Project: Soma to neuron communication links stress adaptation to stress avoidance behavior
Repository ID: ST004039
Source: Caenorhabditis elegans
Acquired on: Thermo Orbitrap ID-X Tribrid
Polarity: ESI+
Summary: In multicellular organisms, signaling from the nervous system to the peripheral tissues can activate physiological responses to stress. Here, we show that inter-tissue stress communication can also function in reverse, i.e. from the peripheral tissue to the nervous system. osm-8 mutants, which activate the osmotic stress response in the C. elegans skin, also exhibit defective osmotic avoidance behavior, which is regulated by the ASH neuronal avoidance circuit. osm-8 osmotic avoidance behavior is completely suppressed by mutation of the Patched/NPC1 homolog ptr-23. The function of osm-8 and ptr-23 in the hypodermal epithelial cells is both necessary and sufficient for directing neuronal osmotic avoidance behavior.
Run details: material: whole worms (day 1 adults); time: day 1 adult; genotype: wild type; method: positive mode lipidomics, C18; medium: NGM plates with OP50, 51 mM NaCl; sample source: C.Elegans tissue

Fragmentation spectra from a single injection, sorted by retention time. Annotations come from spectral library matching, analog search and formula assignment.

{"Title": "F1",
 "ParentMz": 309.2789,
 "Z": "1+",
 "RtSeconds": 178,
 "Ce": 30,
 "ions": [[83.085, 0.65, "C6H11+"], [95.086, 0.43, "C7H11+"], [97.101, 0.45, "C7H13+"], [109.101, 0.66, "C8H13+"], [123.081, 0.30, "C8H11O+ (loss of C12H26O)"], [123.117, 1.00, "C9H15+ (loss of C11H22O2)"], [137.132, 0.57, "C10H17+ (loss of C10H20O2)"], [149.132, 0.30, "C11H17+ (loss of C9H20O2)"], [155.143, 0.40, "C10H19O+ (loss of C10H18O)"], [163.842, 0.23], [167.144, 0.29], [197.192, 0.76], [255.107, 0.27], [309.279, 0.95, "precursor"]]}
-> Composition C20H37O2+; not identified further.

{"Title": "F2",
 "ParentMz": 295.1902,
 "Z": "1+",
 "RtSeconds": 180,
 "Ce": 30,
 "ions": [[95.085, 0.98, "C7H11+"], [123.080, 1.00, "C8H11O+ (loss of C9H16O3)"], [287.138, 0.92]]}
-> Composition C17H27O4+; not identified further.

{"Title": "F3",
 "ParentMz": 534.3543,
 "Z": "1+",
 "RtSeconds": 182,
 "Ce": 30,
 "ions": [[101.100, 0.04], [104.107, 0.48, "C5H14NO+"], [184.073, 1.00, "C5H15NO4P+"], [265.214, 0.05], [313.674, 0.04], [516.339, 0.09], [534.359, 0.17, "precursor"]]}
-> Level 3: LPC 19:2 | C27H52NO7P | [M+H]+.

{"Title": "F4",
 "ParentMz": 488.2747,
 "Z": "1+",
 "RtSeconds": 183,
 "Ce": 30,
 "ions": [[52.903, 0.10], [69.951, 0.09], [88.112, 0.26, "C5H14N+"], [325.272, 0.19, "C20H37O3+ (loss of C2H7NNaO4P)"], [368.018, 0.09], [427.222, 0.15, "C20H37NaO6P+ (loss of C2H7NO)"], [445.231, 1.00, "C20H39NaO7P+ (loss of C2H5N)"]]}
-> Likely formula C22H44NO7P ([M+Na]+, ion C22H44NNaO7P+). Class: Glycerophospholipids.

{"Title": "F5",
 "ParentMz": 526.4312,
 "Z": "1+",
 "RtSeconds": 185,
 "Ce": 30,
 "ions": [[59.002, 0.08], [71.086, 0.24, "C5H11+"], [85.101, 0.20, "C6H13+"], [89.060, 1.00], [102.091, 0.11], [123.117, 0.16, "C9H15+"], [133.086, 0.90], [177.112, 0.31], [202.107, 0.21, "C9H16NO4+"], [327.200, 0.23, "C14H31O8+ (loss of C13H29N)"], [336.064, 0.10]]}
-> Composition C27H60NO8+; not identified further. Class: Organooxygen compounds.

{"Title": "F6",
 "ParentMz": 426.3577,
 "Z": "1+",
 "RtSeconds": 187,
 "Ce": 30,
 "ions": [[60.081, 0.11, "C3H10N+"], [85.028, 0.77, "C4H5O2+"], [144.102, 0.03, "C7H14NO2+"], [367.284, 0.07, "C22H39O4+ (loss of C3H9N)"], [426.358, 1.00, "precursor"]]}
-> Composition C25H48NO4+; not identified further. Class: Fatty Acyls.

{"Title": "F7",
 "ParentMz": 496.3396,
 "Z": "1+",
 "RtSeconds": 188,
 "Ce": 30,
 "ions": [[86.096, 0.06, "C5H12N+"], [104.107, 0.67, "C5H14NO+"], [184.073, 1.00, "C5H15NO4P+"], [478.329, 0.10, "C24H49NO6P+ (loss of H2O)"], [496.339, 0.23, "precursor"]]}
-> Fragments are those of a lysophosphatidylcholine. Mass fits LPC 16:0, C24H50NO7P, as [M+H]+.

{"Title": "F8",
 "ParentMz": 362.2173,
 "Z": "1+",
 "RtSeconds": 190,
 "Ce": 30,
 "ions": [[88.112, 0.50], [97.064, 0.62, "C6H9O+"], [99.044, 1.00, "C5H7O2+"], [101.060, 0.33, "C5H9O2+"], [111.080, 0.30, "C7H11O+"], [113.060, 0.47, "C6H9O2+"], [126.115, 0.34], [142.160, 0.36], [275.990, 0.30], [313.285, 0.34]]}
-> Composition C17H32NO7+; not identified further.

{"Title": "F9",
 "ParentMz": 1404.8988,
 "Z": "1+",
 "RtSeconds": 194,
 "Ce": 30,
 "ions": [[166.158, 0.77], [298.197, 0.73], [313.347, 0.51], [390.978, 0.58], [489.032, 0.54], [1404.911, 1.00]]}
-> Unknown.

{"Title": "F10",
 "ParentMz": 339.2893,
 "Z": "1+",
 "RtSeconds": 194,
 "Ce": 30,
 "ions": [[55.054, 0.07, "C4H7+"], [57.033, 0.10, "C3H5O+"], [57.070, 0.11, "C4H9+"], [67.054, 0.08, "C5H7+"], [69.070, 0.24, "C5H9+"], [71.085, 0.07, "C5H11+"], [81.070, 0.16, "C6H9+"], [83.085, 0.25, "C6H11+"], [85.101, 0.06, "C6H13+"], [93.070, 0.04, "C7H9+"], [95.085, 0.23, "C7H11+"], [97.065, 0.04, "C6H9O+"], [97.101, 0.20, "C7H13+"], [107.085, 0.06, "C8H11+"], [109.101, 0.19, "C8H13+"], [111.080, 0.05, "C7H11O+"], [111.117, 0.10, "C8H15+"], [121.101, 0.14, "C9H13+"], [123.080, 0.04, "C8H11O+"], [123.117, 0.09, "C9H15+"], [125.096, 0.04, "C8H13O+"], [135.117, 0.12, "C10H15+"], [137.132, 0.04, "C10H17+"], [149.132, 0.08, "C11H17+ (loss of C10H22O3)"], [163.148, 0.05, "C12H19+ (loss of C9H20O3)"], [247.242, 0.04, "C18H31+ (loss of C3H8O3)"], [265.253, 0.05, "C18H33O+ (loss of C3H6O2)"], [339.289, 1.00, "precursor"]]}
-> Composition C21H39O3+; not identified further. Class: Glycerolipids. May be an in-source fragment.

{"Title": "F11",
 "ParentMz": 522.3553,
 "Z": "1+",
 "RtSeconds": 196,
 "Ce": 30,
 "ions": [[86.096, 0.06, "C5H12N+"], [104.107, 0.69, "C5H14NO+"], [184.073, 1.00, "C5H15NO4P+"], [504.344, 0.09, "C26H51NO6P+ (loss of H2O)"], [522.355, 0.25, "precursor"]]}
-> LPC 18:1, C26H52NO7P, [M+H]+; lysophosphatidylcholine by its class-specific fragments. Double-bond position and branching are not determined.

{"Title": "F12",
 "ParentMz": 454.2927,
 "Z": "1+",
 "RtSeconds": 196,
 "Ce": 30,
 "ions": [[62.060, 0.10, "C2H8NO+"], [155.010, 0.06, "C3H8O5P+"], [282.279, 0.08, "C18H36NO+ (loss of C3H9O6P)"], [313.273, 1.00, "C19H37O3+ (loss of C2H8NO4P)"], [314.277, 0.04]]}
-> Fragments are those of a lysophosphatidylethanolamine. Mass fits LPE 16:0, C21H44NO7P, as [M+H]+. Branching and the place of the chain on the backbone are not determined.

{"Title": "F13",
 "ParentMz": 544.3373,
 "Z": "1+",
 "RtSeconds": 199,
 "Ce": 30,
 "ions": [[86.096, 0.13, "C5H12N+"], [104.107, 0.86, "C5H14NO+"], [146.981, 0.17, "C2H5NaO4P+"], [339.288, 0.07, "C21H39O3+"], [485.264, 1.00, "C23H43NaO7P+ (loss of C3H9N)"], [486.269, 0.08], [544.338, 0.12, "precursor"]]}
-> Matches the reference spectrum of LPC 18:1: C26H52NO7P, ion [M+Na]+. The chain is known only by its carbons and double bonds. Class: lysophosphatidylcholine.

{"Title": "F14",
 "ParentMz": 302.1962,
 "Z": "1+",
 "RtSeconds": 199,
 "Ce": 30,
 "ions": [[97.064, 1.00, "C6H9O+"], [99.044, 0.73, "C5H7O2+"], [157.087, 0.89, "C8H13O3+ (loss of C7H15NO2)"], [272.275, 0.72]]}
-> Composition C15H28NO5+; not identified further.

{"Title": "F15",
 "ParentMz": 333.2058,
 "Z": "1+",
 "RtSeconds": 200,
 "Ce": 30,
 "ions": [[57.070, 0.69, "C4H9+"], [71.086, 1.00, "C5H11+"], [89.059, 0.91], [97.065, 0.46, "C6H9O+"], [101.060, 0.63, "C5H9O2+"], [195.978, 0.54]]}
-> Composition C20H29O4+; not identified further.

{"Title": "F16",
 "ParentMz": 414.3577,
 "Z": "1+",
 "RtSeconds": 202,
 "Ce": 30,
 "ions": [[60.081, 0.09, "C3H10N+"], [85.028, 0.77, "C4H5O2+"], [355.285, 0.15], [414.358, 1.00, "precursor"]]}
-> Level 3: CAR 17:0 | C24H47NO4 | [M+H]+. The spectrum gives chain length, not branching or attachment site.

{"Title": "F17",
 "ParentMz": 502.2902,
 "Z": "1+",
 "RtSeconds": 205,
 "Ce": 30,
 "ions": [[88.112, 0.08], [120.966, 0.05], [195.003, 0.04, "C3H9NaO6P+"], [339.289, 0.16, "C21H39O3+ (loss of C2H7NNaO4P)"], [441.237, 0.20, "C21H39NaO6P+ (loss of C2H7NO)"], [459.248, 1.00, "C21H41NaO7P+ (loss of C2H5N)"], [460.251, 0.08], [502.290, 0.12, "precursor"]]}
-> [M+Na]+ of LPE 18:1, C23H46NO7P; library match, given at the level the spectrum supports. The chain is known only by its carbons and double bonds. Class: lysophosphatidylethanolamine.

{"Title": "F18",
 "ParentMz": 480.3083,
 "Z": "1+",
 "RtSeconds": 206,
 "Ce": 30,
 "ions": [[62.060, 0.14, "C2H8NO+"], [155.010, 0.06, "C3H8O5P+"], [308.294, 0.09, "C20H38NO+ (loss of C3H9O6P)"], [339.289, 1.00, "C21H39O3+ (loss of C2H8NO4P)"], [340.293, 0.05]]}
-> LPE 18:1, C23H46NO7P, [M+H]+; lysophosphatidylethanolamine by its class-specific fragments.

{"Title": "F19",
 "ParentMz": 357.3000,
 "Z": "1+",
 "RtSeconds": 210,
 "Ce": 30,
 "ions": [[57.070, 0.12], [67.054, 0.20], [69.070, 0.23], [71.086, 0.20], [81.070, 0.35, "C6H9+"], [83.086, 0.43, "C6H11+"], [88.112, 0.15], [93.070, 0.14, "C7H9+"], [95.085, 0.56, "C7H11+"], [97.064, 0.23, "C6H9O+"], [97.101, 0.44, "C7H13+"], [107.085, 0.22, "C8H11+"], [109.101, 0.45, "C8H13+"], [111.117, 0.23, "C8H15+"], [121.101, 0.80, "C9H13+"], [123.117, 0.30, "C9H15+"], [135.117, 0.81, "C10H15+"], [137.133, 0.14], [149.133, 0.41, "C11H17+"], [151.148, 0.13, "C11H19+"], [163.149, 0.19], [165.164, 0.17, "C12H21+ (loss of C9H20O4)"], [177.164, 0.12, "C13H21+ (loss of C8H20O4)"], [191.180, 0.12, "C14H23+ (loss of C7H18O4)"], [247.242, 1.00, "C18H31+ (loss of C3H10O4)"], [265.220, 0.12], [265.253, 0.95, "C18H33O+ (loss of C3H8O3)"], [339.289, 0.69, "C21H39O3+ (loss of H2O)"]]}
-> Lipid MG 18:1 (C21H40O4, [M+H]+), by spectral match. Double-bond position and branching are not determined. (monoacylglycerol)

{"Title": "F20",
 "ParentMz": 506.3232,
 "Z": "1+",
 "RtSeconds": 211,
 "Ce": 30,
 "ions": [[67.054, 0.04, "C5H7+"], [69.070, 0.08, "C5H9+"], [88.112, 0.18, "C5H14N+"], [95.085, 0.06, "C7H11+"], [97.065, 0.09, "C6H9O+"], [109.101, 0.08, "C8H13+"], [121.101, 0.06, "C9H13+"], [123.080, 0.05, "C8H11O+"], [176.784, 0.04], [251.096, 0.05], [334.313, 0.04], [365.305, 1.00, "C23H41O3+ (loss of C2H8NO4P)"], [366.309, 0.08]]}
-> lysophosphatidylethanolamine; LPE 20:2; C25H48NO7P; [M+H]+. The chain is known only by its carbons and double bonds.

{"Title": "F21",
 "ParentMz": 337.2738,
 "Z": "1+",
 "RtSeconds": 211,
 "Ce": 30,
 "ions": [[83.085, 0.58, "C6H11+"], [109.101, 1.00, "C8H13+"], [111.117, 0.66, "C8H15+"], [123.081, 0.79, "C8H11O+"], [123.117, 0.84, "C9H15+"], [151.147, 0.55, "C11H19+ (loss of C10H18O3)"], [156.879, 0.55], [337.273, 0.61, "precursor"]]}
-> Composition C21H37O3+; not identified further. May be an in-source fragment.

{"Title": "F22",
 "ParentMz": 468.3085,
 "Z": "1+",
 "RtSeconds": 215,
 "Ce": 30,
 "ions": [[62.060, 0.10, "C2H8NO+"], [89.060, 0.05, "C4H9O2+"], [133.086, 0.04, "C6H13O3+"], [296.295, 0.07], [327.289, 1.00, "C20H39O3+ (loss of C2H8NO4P)"], [328.291, 0.07]]}
-> Lipid: LPE 17:0 (C22H46NO7P, [M+H]+).
